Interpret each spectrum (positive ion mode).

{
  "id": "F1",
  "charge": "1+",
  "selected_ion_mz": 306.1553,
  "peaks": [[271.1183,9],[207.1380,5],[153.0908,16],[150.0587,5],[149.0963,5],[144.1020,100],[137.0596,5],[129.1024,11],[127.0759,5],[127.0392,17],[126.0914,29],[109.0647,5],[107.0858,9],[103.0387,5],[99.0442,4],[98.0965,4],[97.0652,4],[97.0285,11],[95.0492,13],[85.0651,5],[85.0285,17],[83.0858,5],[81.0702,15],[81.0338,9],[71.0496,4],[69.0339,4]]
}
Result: Ion formula C13H24NO7+; adduct and structure open. Confidence 0.99. Retention time: 1.1 min.
Peaks:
- 271.1183 C13H19O6+ (loss of H2O + NH3)
- 153.0908 C9H13O2+
- 149.0963 C10H13O+
- 144.1020 C7H14NO2+
- 137.0596 C8H9O2+
- 127.0759 C7H11O2+
- 127.0392 C6H7O3+
- 126.0914 C7H12NO+
- 109.0647 C7H9O+
- 107.0858 C8H11+
- 103.0387 C4H7O3+
- 99.0442 C5H7O2+
- 98.0965 C6H12N+
- 97.0652 C6H9O+
- 97.0285 C5H5O2+
- 95.0492 C6H7O+
- 85.0651 C5H9O+
- 85.0285 C4H5O2+
- 83.0858 C6H11+
- 81.0702 C6H9+
- 81.0338 C5H5O+
- 71.0496 C4H7O+
- 69.0339 C4H5O+

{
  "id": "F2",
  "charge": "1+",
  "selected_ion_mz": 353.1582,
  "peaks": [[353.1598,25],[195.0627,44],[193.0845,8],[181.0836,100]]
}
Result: No annotation. Retention time: 1.2 min.

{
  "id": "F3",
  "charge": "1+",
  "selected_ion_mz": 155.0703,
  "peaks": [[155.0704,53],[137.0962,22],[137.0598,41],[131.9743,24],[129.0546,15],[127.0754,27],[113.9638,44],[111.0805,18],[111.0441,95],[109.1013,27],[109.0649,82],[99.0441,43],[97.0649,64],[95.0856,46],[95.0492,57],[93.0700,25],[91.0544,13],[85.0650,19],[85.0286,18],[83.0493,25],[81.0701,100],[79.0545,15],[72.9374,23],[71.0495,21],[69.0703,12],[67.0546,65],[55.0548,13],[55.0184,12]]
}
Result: Level 3: related to the [M+H]+ ion of 2-(hydroxymethyl)benzoic acid, O=C(O)c1ccccc1CO, with +H2 (+2.0157 Da). Likely C8H10O3, observed as [M+H]+. The link is tentative. Retention time: 1.2 min.
Peaks:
- 155.0704 C8H11O3+ (precursor)
- 137.0598 C8H9O2+ (loss of H2O)
- 127.0754 C7H11O2+ (loss of CO)
- 111.0805 C7H11O+ (loss of CO2)
- 111.0441 C6H7O2+ (loss of C2H4O)
- 109.0649 C7H9O+ (loss of CH2O2)
- 99.0441 C5H7O2+ (loss of C3H4O)
- 97.0649 C6H9O+ (loss of C2H2O2)
- 95.0492 C6H7O+ (loss of C2H4O2)
- 93.0700 C7H9+ (loss of CH2O3)
- 91.0544 C7H7+ (loss of CH2O2 + H2O)
- 85.0650 C5H9O+ (loss of C3H2O2)
- 85.0286 C4H5O2+ (loss of C4H6O)
- 83.0493 C5H7O+ (loss of C3H4O2)
- 81.0701 C6H9+ (loss of C2H2O3)
- 79.0545 C6H7+ (loss of C2H4O3)
- 71.0495 C4H7O+ (loss of C4H4O2)
- 69.0703 C5H9+ (loss of C3H2O3)
- 67.0546 C5H7+ (loss of C3H4O3)
- 55.0548 C4H7+
- 55.0184 C3H3O+

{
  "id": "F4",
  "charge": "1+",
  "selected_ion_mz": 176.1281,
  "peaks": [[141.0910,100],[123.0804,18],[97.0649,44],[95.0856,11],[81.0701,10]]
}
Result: Likely formula C8H14O3 ([M+NH4]+, ion C8H18NO3+). Confidence 0.92. Retention time: 1.3 min.
Peaks:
- 141.0910 C8H13O2+ (loss of H2O + NH3)
- 97.0649 C6H9O+ (loss of C2H9NO2)
- 95.0856 C7H11+ (loss of CH7NO3)
- 81.0701 C6H9+ (loss of C2H9NO3)

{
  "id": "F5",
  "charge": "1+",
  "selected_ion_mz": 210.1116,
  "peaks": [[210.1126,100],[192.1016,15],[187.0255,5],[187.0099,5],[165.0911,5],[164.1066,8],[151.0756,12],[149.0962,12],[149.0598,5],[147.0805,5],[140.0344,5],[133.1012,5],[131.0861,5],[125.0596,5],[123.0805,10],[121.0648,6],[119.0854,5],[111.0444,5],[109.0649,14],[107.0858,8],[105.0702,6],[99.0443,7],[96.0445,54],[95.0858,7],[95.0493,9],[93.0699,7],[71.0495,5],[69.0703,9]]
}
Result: Best ion formula, uncertain: C11H16NO3+. Confidence 0.88. Retention time: 1.3 min.
Peaks:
- 210.1126 C11H16NO3+ (precursor)
- 192.1016 C11H14NO2+ (loss of H2O)
- 165.0911 C10H13O2+ (loss of CH3NO)
- 164.1066 C10H14NO+ (loss of CH2O2)
- 151.0756 C9H11O2+ (loss of C2H5NO)
- 149.0962 C10H13O+ (loss of CH3NO2)
- 149.0598 C9H9O2+ (loss of C2H7NO)
- 147.0805 C10H11O+ (loss of CH5NO2)
- 140.0344 C6H6NO3+ (loss of C5H10)
- 131.0861 C10H11+ (loss of CH5NO3)
- 125.0596 C7H9O2+ (loss of C4H7NO)
- 121.0648 C8H9O+ (loss of C3H7NO2)
- 119.0854 C9H11+ (loss of C2H5NO3)
- 111.0444 C6H7O2+ (loss of C5H9NO)
- 109.0649 C7H9O+
- 107.0858 C8H11+
- 105.0702 C8H9+
- 99.0443 C5H7O2+
- 96.0445 C5H6NO+
- 95.0858 C7H11+
- 95.0493 C6H7O+
- 93.0699 C7H9+
- 71.0495 C4H7O+
- 69.0703 C5H9+

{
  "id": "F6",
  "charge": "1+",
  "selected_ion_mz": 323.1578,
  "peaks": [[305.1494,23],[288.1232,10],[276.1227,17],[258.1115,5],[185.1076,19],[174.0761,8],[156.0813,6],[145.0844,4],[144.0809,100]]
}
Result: Likely formula C16H22N2O5 ([M+H]+, ion C16H23N2O5+). Confidence 0.96. Retention time: 1.4 min.
Possible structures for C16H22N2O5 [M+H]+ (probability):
- OCC1OC(O)C(NCCc2c[nH]c3ccccc23)C(O)C1O (in silico): 7%
- NCCc1cn(C2OC(CO)C(O)C(O)C2O)c2ccccc12: 6%
- OCC1OC(NCCc2c[nH]c3ccccc23)C(O)C(O)C1O (in silico): 3%
- other: 84%
Peaks:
- 305.1494 C16H21N2O4+ (loss of H2O)
- 288.1232 C16H18NO4+ (loss of H2O + NH3)
- 276.1227 C15H18NO4+ (loss of CH5NO)
- 258.1115 C15H16NO3+ (loss of CH7NO2)
- 185.1076 C12H13N2+
- 174.0761 C7H12NO4+
- 156.0813 C11H10N+
- 144.0809 C10H10N+

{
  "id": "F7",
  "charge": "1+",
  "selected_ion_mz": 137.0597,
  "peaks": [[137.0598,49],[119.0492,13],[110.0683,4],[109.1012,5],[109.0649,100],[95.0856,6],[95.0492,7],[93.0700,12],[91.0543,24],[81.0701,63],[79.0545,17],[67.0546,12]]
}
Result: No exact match. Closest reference: 4-Methylcatechol, Cc1ccc(O)c(O)c1 ([M+H]+ 125.0597), shifted by +12.0000 (+C). So [M+H]+ of C8H8O2. Treat the relationship as a lead only. Retention time: 1.4 min.
Peaks:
- 137.0598 C8H9O2+ (precursor)
- 119.0492 C8H7O+ (loss of H2O)
- 109.0649 C7H9O+ (loss of CO)
- 95.0492 C6H7O+ (loss of C2H2O)
- 93.0700 C7H9+ (loss of CO2)
- 91.0543 C7H7+ (loss of CH2O2)
- 81.0701 C6H9+ (loss of C2O2)
- 79.0545 C6H7+ (loss of C2H2O2)
- 67.0546 C5H7+ (loss of C3H2O2)

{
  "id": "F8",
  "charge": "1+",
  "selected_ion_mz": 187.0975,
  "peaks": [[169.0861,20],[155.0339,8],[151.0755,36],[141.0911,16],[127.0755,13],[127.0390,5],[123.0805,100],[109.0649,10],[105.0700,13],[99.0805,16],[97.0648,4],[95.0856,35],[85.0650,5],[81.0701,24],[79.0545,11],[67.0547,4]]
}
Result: Level 3: related to the [M+H]+ ion of Azelaic acid, O=C(O)CCCCCCCC(=O)O, with -H2 (-2.0157 Da). Ion C9H15O4+, neutral C9H14O4. The scaffold is a hypothesis. Retention time: 1.4 min.
Peaks:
- 169.0861 C9H13O3+ (loss of H2O)
- 151.0755 C9H11O2+ (loss of 2 H2O)
- 141.0911 C8H13O2+ (loss of CH2O2)
- 109.0649 C7H9O+ (loss of C2H6O3)
- 105.0700 C8H9+ (loss of CH6O4)
- 99.0805 C6H11O+ (loss of C3H4O3)
- 95.0856 C7H11+ (loss of C2H4O4)
- 85.0650 C5H9O+
- 81.0701 C6H9+
- 79.0545 C6H7+
- 67.0547 C5H7+

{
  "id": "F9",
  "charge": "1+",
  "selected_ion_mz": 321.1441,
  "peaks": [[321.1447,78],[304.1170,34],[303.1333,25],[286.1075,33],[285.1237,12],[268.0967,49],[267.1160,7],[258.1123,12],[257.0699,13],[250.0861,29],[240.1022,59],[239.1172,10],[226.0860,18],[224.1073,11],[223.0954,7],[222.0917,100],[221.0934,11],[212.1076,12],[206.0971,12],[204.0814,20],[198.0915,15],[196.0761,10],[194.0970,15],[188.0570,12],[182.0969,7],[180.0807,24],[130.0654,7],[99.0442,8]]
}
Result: Likely formula C16H20N2O5 ([M+H]+, ion C16H21N2O5+). Confidence 0.79. Retention time: 1.5 min.
Peaks:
- 321.1447 C16H21N2O5+ (precursor)
- 304.1170 C16H18NO5+ (loss of NH3)
- 303.1333 C16H19N2O4+ (loss of H2O)
- 286.1075 C16H16NO4+ (loss of H2O + NH3)
- 285.1237 C16H17N2O3+ (loss of 2 H2O)
- 268.0967 C16H14NO3+ (loss of 2 H2O + NH3)
- 258.1123 C15H16NO3+ (loss of CH5NO2)
- 257.0699 C14H11NO4+•
- 250.0861 C16H12NO2+ (loss of H9NO3)
- 240.1022 C15H14NO2+ (loss of CH7NO3)
- 239.1172 C15H15N2O+ (loss of CH6O4)
- 226.0860 C14H12NO2+ (loss of C2H9NO3)
- 224.1073 C15H14NO+ (loss of CH7NO4)
- 222.0917 C15H12NO+ (loss of CH9NO4)
- 221.0934 C11H13N2O3+
- 212.1076 C14H14NO+
- 206.0971 C15H12N+
- 204.0814 C15H10N+
- 198.0915 C13H12NO+
- 196.0761 C13H10NO+
- 194.0970 C14H12N+
- 182.0969 C13H12N+
- 180.0807 C13H10N+
- 130.0654 C9H8N+
- 99.0442 C5H7O2+

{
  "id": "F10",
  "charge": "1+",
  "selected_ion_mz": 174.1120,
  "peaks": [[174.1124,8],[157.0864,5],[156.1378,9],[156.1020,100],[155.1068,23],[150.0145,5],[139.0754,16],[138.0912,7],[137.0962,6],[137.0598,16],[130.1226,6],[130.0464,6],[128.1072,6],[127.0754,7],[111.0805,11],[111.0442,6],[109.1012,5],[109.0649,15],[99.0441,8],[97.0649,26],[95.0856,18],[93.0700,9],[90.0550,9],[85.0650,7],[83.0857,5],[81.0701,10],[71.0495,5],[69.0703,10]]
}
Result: Ion formula C8H16NO3+; adduct and structure open. Confidence 0.94. Retention time: 1.5 min.
Peaks:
- 174.1124 C8H16NO3+ (precursor)
- 157.0864 C8H13O3+ (loss of NH3)
- 156.1020 C8H14NO2+ (loss of H2O)
- 139.0754 C8H11O2+ (loss of H2O + NH3)
- 138.0912 C8H12NO+ (loss of 2 H2O)
- 130.1226 C7H16NO+ (loss of CO2)
- 128.1072 C7H14NO+ (loss of CH2O2)
- 127.0754 C7H11O2+ (loss of CH5NO)
- 111.0805 C7H11O+ (loss of CH5NO2)
- 111.0442 C6H7O2+ (loss of C2H9NO)
- 109.0649 C7H9O+ (loss of CH7NO2)
- 99.0441 C5H7O2+ (loss of C3H9NO)
- 97.0649 C6H9O+ (loss of C2H7NO2)
- 95.0856 C7H11+ (loss of CH5NO3)
- 93.0700 C7H9+ (loss of CH7NO3)
- 90.0550 C3H8NO2+ (loss of C5H8O)
- 85.0650 C5H9O+ (loss of C3H7NO2)
- 83.0857 C6H11+ (loss of C2H5NO3)
- 81.0701 C6H9+ (loss of C2H7NO3)
- 71.0495 C4H7O+
- 69.0703 C5H9+

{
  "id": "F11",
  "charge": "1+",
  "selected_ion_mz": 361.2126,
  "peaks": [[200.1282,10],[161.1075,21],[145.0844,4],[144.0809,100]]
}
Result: Likely formula C20H28N2O4 ([M+H]+, ion C20H29N2O4+). Confidence 0.94. Retention time: 1.5 min.
Possible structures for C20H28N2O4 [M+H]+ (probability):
- O=C(CCCCCCCC(O)C(=O)O)NCCc1c[nH]c2ccccc12 (in silico): 14%
- O=C(O)CCCCCCC(O)CC(=O)NCCc1c[nH]c2ccccc12 (in silico): 5%
- other: 81%
Peaks:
- 200.1282 C10H18NO3+
- 161.1075 C10H13N2+
- 144.0809 C10H10N+

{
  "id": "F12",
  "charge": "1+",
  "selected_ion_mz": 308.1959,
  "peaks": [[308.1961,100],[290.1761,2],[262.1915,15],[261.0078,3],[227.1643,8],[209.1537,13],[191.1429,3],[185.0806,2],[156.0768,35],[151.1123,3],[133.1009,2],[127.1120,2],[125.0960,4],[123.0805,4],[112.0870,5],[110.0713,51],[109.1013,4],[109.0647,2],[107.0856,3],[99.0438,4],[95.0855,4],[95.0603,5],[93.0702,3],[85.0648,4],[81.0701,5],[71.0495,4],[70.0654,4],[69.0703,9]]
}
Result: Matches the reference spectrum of FA 10:1 amide of histidine: C16H25N3O3, ion [M+H]+. Double-bond position and branching are not determined. Retention time: 1.6 min.
Peaks:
- 308.1961 C16H26N3O3+ (precursor)
- 262.1915 C15H24N3O+ (loss of CH2O2)
- 227.1643 C13H23O3+ (loss of C3H3N3)
- 209.1537 C13H21O2+ (loss of C3H5N3O)
- 191.1429 C13H19O+
- 156.0768 C6H10N3O2+
- 151.1123 C10H15O+
- 127.1120 C8H15O+
- 112.0870 C5H10N3+
- 110.0713 C5H8N3+
- 109.1013 C8H13+
- 109.0647 C7H9O+
- 107.0856 C8H11+
- 99.0438 C5H7O2+
- 95.0855 C7H11+
- 95.0603 C5H7N2+
- 93.0702 C7H9+
- 85.0648 C5H9O+
- 81.0701 C6H9+
- 71.0495 C4H7O+
- 70.0654 C4H8N+
- 69.0703 C5H9+

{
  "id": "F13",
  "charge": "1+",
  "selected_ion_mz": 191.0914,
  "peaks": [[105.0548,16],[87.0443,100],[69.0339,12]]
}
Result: Likely formula C8H14O5 ([M+H]+, ion C8H15O5+). Confidence 0.96. Retention time: 1.6 min.
Possible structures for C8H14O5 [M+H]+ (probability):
- CC(O)CC(=O)OC(C)CC(=O)O: 26%
- other: 74%
Peaks:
- 105.0548 C4H9O3+ (loss of C4H6O2)
- 87.0443 C4H7O2+
- 69.0339 C4H5O+

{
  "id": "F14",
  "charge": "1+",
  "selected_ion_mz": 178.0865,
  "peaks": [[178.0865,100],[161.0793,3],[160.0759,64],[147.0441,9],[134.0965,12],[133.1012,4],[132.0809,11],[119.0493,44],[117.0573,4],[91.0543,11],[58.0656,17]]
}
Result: Likely formula C10H11NO2 ([M+H]+, ion C10H12NO2+). Confidence 0.86. Retention time: 1.7 min.
Possible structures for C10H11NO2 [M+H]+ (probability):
- CN1CC23CC1C=CC2=CC(=O)O3: 6%
- 3-(methylaminomethyl)-3H-2-benzofuran-1-one, CNCC1OC(=O)c2ccccc21: 6%
- other: 88%
Peaks:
- 178.0865 C10H12NO2+ (precursor)
- 160.0759 C10H10NO+ (loss of H2O)
- 147.0441 C9H7O2+ (loss of CH5N)
- 134.0965 C9H12N+ (loss of CO2)
- 132.0809 C9H10N+ (loss of CH2O2)
- 119.0493 C8H7O+ (loss of C2H5NO)
- 91.0543 C7H7+ (loss of C3H5NO2)
- 58.0656 C3H8N+

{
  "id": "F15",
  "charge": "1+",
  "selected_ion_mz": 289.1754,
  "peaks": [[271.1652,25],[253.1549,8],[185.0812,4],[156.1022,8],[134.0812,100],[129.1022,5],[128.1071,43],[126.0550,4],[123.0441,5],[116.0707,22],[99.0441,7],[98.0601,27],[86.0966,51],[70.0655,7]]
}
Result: Likely formula C13H24N2O5 ([M+H]+, ion C13H25N2O5+). Confidence 0.99. Retention time: 1.7 min.
Peaks:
- 271.1652 C13H23N2O4+ (loss of H2O)
- 253.1549 C13H21N2O3+ (loss of 2 H2O)
- 185.0812 C9H13O4+
- 156.1022 C8H14NO2+
- 134.0812 C5H12NO3+
- 129.1022 C6H13N2O+
- 128.1071 C7H14NO+
- 126.0550 C6H8NO2+
- 123.0441 C7H7O2+
- 116.0707 C5H10NO2+
- 99.0441 C5H7O2+
- 98.0601 C5H8NO+
- 86.0966 C5H12N+
- 70.0655 C4H8N+

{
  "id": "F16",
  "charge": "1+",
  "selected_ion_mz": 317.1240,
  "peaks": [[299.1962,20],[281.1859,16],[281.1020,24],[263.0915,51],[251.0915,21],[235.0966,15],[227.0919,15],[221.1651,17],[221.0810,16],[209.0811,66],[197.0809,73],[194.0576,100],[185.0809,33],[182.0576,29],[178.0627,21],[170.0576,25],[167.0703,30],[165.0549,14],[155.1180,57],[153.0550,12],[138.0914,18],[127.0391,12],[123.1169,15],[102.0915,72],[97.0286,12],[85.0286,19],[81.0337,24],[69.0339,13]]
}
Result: Likely formula C14H20O8 ([M+H]+, ion C14H21O8+). Confidence 0.91. Retention time: 1.7 min.
Peaks:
- 281.1020 C14H17O6+ (loss of 2 H2O)
- 263.0915 C14H15O5+ (loss of 3 H2O)
- 251.0915 C13H15O5+ (loss of CH6O3)
- 235.0966 C13H15O4+ (loss of CH6O4)
- 227.0919 C11H15O5+ (loss of C3H6O3)
- 221.0810 C12H13O4+ (loss of C2H8O4)
- 209.0811 C11H13O4+
- 197.0809 C10H13O4+
- 194.0576 C10H10O4+•
- 185.0809 C9H13O4+
- 182.0576 C9H10O4+•
- 178.0627 C10H10O3+•
- 170.0576 C8H10O4+•
- 167.0703 C9H11O3+
- 165.0549 C9H9O3+
- 153.0550 C8H9O3+
- 127.0391 C6H7O3+
- 123.1169 C9H15+
- 97.0286 C5H5O2+
- 85.0286 C4H5O2+
- 81.0337 C5H5O+
- 69.0339 C4H5O+

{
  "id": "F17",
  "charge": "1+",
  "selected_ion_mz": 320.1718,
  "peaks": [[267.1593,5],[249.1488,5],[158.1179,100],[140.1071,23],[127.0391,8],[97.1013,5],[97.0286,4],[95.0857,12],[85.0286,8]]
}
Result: Ion formula C14H26NO7+; adduct and structure open. Confidence 1.00. Retention time: 1.7 min.
Peaks:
- 158.1179 C8H16NO2+
- 140.1071 C8H14NO+
- 127.0391 C6H7O3+
- 97.1013 C7H13+
- 97.0286 C5H5O2+
- 95.0857 C7H11+
- 85.0286 C4H5O2+

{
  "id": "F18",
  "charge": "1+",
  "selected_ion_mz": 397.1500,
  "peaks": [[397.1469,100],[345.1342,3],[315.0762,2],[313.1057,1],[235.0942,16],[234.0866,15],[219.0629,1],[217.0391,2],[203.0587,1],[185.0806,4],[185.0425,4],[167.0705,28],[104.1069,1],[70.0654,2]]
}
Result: Likely formula C17H26O9 ([M+Na]+, ion C17H26NaO9+). Confidence 0.95. Retention time: 1.8 min.
Possible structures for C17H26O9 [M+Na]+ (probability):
- Dihydrosyringin, COc1cc(CCCO)cc(OC)c1OC1OC(CO)C(O)C(O)C1O: 23%
- other: 77%
Peaks:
- 397.1469 C17H26NaO9+ (precursor)
- 235.0942 C11H16NaO4+
- 234.0866 C11H15NaO4+•
- 219.0629 C10H12NaO4+
- 185.0806 C9H13O4+
- 185.0425 C6H10NaO5+
- 167.0705 C9H11O3+

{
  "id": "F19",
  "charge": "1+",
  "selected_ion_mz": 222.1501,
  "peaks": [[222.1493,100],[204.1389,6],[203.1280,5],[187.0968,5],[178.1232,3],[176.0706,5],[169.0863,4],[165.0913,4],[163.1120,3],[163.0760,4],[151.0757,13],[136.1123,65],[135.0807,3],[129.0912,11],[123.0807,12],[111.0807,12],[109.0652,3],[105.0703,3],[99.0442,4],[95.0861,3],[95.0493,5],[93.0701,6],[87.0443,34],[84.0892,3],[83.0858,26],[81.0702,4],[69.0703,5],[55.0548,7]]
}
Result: Ion formula C13H20NO2+; adduct and structure open. Confidence 1.00. Retention time: 1.8 min.
Peaks:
- 222.1493 C13H20NO2+ (precursor)
- 204.1389 C13H18NO+ (loss of H2O)
- 178.1232 C11H16NO+ (loss of C2H4O)
- 165.0913 C10H13O2+ (loss of C3H7N)
- 163.1120 C11H15O+ (loss of C2H5NO)
- 163.0760 C10H11O2+ (loss of C3H9N)
- 151.0757 C9H11O2+ (loss of C4H9N)
- 136.1123 C9H14N+ (loss of C4H6O2)
- 135.0807 C9H11O+ (loss of C4H9NO)
- 129.0912 C7H13O2+ (loss of C6H7N)
- 111.0807 C7H11O+
- 109.0652 C7H9O+
- 105.0703 C8H9+
- 99.0442 C5H7O2+
- 95.0861 C7H11+
- 95.0493 C6H7O+
- 93.0701 C7H9+
- 87.0443 C4H7O2+
- 83.0858 C6H11+
- 81.0702 C6H9+
- 69.0703 C5H9+
- 55.0548 C4H7+

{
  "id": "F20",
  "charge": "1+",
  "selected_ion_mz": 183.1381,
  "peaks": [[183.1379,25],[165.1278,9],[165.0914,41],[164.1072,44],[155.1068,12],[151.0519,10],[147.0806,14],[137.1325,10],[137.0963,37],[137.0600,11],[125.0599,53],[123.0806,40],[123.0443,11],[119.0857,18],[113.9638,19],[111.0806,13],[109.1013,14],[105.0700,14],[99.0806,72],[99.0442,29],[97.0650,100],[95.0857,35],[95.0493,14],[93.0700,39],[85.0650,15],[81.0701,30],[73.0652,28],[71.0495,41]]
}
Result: Ion formula C11H19O2+; adduct and structure open. Confidence 1.00. Retention time: 1.9 min.
Peaks:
- 183.1379 C11H19O2+ (precursor)
- 165.1278 C11H17O+ (loss of H2O)
- 155.1068 C9H15O2+ (loss of C2H4)
- 137.1325 C10H17+ (loss of CH2O2)
- 137.0963 C9H13O+ (loss of C2H6O)
- 125.0599 C7H9O2+ (loss of C4H10)
- 119.0857 C9H11+ (loss of C2H8O2)
- 111.0806 C7H11O+ (loss of C4H8O)
- 109.1013 C8H13+ (loss of C3H6O2)
- 105.0700 C8H9+ (loss of C3H10O2)
- 99.0806 C6H11O+ (loss of C5H8O)
- 99.0442 C5H7O2+ (loss of C6H12)
- 97.0650 C6H9O+ (loss of C5H10O)
- 95.0857 C7H11+ (loss of C4H8O2)
- 95.0493 C6H7O+ (loss of C5H12O)
- 93.0700 C7H9+ (loss of C4H10O2)
- 85.0650 C5H9O+ (loss of C6H10O)
- 81.0701 C6H9+
- 73.0652 C4H9O+
- 71.0495 C4H7O+

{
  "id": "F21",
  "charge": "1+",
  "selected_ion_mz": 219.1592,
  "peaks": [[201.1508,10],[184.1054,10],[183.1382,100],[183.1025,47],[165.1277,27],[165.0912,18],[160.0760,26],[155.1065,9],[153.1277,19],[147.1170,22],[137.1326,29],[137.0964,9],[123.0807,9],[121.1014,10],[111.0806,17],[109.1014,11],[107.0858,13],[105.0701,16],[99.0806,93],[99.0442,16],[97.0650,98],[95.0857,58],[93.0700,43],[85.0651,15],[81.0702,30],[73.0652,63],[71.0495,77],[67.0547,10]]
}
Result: Likely formula C11H22O4 ([M+H]+, ion C11H23O4+). Confidence 0.94. Retention time: 1.9 min.
Peaks:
- 183.1382 C11H19O2+ (loss of 2 H2O)
- 165.1277 C11H17O+ (loss of 3 H2O)
- 155.1065 C9H15O2+ (loss of C2H8O2)
- 153.1277 C10H17O+ (loss of CH6O3)
- 147.1170 C11H15+ (loss of H8O4)
- 137.1326 C10H17+ (loss of CH6O4)
- 137.0964 C9H13O+ (loss of C2H10O3)
- 111.0806 C7H11O+
- 109.1014 C8H13+
- 107.0858 C8H11+
- 105.0701 C8H9+
- 99.0806 C6H11O+
- 99.0442 C5H7O2+
- 97.0650 C6H9O+
- 95.0857 C7H11+
- 93.0700 C7H9+
- 85.0651 C5H9O+
- 81.0702 C6H9+
- 73.0652 C4H9O+
- 71.0495 C4H7O+
- 67.0547 C5H7+

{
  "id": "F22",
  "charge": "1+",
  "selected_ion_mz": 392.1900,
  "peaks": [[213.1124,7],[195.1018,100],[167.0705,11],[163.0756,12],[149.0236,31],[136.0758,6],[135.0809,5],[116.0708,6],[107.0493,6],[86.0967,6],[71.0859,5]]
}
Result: Likely formula C17H26O9 ([M+NH4]+, ion C17H30NO9+). Confidence 0.98. Retention time: 1.9 min.
Possible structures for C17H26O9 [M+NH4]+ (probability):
- CCC(O)c1cc(OC)c(OC2OC(CO)C(O)C(O)C2O)c(OC)c1: 26%
- other: 74%
Peaks:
- 213.1124 C11H17O4+
- 195.1018 C11H15O3+
- 167.0705 C9H11O3+
- 163.0756 C10H11O2+
- 149.0236 C8H5O3+
- 135.0809 C9H11O+
- 107.0493 C7H7O+
- 71.0859 C5H11+

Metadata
Organism or sample type: Homo sapiens
Acquired on: Q Exactive
Sample metadata: extract: ethanol-water (9:1); method: C18 positive ESI, Q Exactive; clinical group: healthy; material: feces
Title: Amerindians UrbanizationGradient
MassIVE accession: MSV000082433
